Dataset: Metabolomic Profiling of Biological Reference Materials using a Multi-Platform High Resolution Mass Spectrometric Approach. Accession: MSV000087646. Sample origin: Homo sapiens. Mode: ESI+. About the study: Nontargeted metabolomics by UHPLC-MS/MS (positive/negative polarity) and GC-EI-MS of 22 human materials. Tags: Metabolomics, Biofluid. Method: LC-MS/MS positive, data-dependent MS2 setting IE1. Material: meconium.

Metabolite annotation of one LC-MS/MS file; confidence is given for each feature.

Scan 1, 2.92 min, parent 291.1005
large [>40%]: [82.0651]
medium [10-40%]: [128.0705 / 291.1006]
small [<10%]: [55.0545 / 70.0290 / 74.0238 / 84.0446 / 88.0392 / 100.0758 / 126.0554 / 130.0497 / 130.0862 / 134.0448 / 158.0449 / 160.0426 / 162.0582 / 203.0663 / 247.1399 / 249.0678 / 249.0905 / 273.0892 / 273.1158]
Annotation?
Ion C11H19N2O5S+, likely [M+H]+ of C11H18N2O5S; structure open. Class: Carboxylic acids and derivatives.
Possible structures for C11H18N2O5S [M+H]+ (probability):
  CC(=O)NC(CSC1CCNC(C(=O)O)C1)C(=O)O (in silico) 0.15
  not listed 0.85

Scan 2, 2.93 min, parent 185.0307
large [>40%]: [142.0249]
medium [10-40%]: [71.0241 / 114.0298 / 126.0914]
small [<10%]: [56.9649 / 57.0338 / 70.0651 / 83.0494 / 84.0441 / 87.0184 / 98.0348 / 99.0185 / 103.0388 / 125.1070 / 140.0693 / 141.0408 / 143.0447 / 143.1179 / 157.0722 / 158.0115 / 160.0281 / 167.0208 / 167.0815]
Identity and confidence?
Ion C5H5N4O4+, likely [M+H]+ of C5H4N4O4; structure open. Class: Imidazopyrimidines.
Possible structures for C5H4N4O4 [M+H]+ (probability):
  5-Hydroxyisourate, O=C1N=C(O)C2(O)NC(O)=NC2=N1 0.36
  1,3,6,8-Tetraazaspiro[4.4]nonane-2,4,7,9-tetrone, O=C1NC(=O)C2(N1)NC(=O)NC2=O 0.22
  4-hydroxy-3,9-dihydropurine-2,6,8-trione, O=C1N=C2C(=O)NC(=O)NC2(O)N1 0.10
  O=C1NC(=O)C23NC(=O)NC2(N1)O3 0.07
  8,8-dihydroxy-3H-purine-2,6-dione, O=c1[nH]c(=O)c2c([nH]1)=NC(O)(O)N=2 0.07
  not listed 0.18

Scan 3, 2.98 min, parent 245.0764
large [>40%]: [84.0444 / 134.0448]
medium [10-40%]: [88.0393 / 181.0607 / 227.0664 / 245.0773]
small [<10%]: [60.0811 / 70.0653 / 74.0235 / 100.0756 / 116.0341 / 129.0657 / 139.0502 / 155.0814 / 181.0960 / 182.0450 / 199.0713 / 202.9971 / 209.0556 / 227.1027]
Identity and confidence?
Ion formula C9H13N2O6+; adduct and structure open.

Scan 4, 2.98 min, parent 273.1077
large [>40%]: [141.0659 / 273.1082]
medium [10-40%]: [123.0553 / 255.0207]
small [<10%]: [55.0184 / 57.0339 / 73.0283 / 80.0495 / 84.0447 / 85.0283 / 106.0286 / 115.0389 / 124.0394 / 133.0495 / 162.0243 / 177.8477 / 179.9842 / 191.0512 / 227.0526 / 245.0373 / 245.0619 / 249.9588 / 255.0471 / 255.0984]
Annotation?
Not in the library, but it fragments like 5-Methoxyuridine (COc1cn(C2OC(CO)C(O)C2O)c(=O)[nH]c1=O) offset by -1.9793 = +CH2 -O. Ion C11H17N2O6+, neutral C11H16N2O6. Treat the relationship as a lead only.

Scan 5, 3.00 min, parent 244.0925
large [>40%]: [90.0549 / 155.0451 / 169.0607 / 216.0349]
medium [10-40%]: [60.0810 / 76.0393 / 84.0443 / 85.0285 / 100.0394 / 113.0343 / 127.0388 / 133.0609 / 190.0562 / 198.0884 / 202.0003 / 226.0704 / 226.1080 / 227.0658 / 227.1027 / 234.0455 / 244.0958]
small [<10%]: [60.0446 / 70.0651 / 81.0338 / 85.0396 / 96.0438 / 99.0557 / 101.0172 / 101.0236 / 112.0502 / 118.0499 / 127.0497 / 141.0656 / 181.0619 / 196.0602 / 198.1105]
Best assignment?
Assigned ions: 169.0607 C7H9N2O3+, 155.0451 C6H7N2O3+, 90.0549 C3H8NO2+. Ion formula C9H14N3O5+; adduct and structure open.
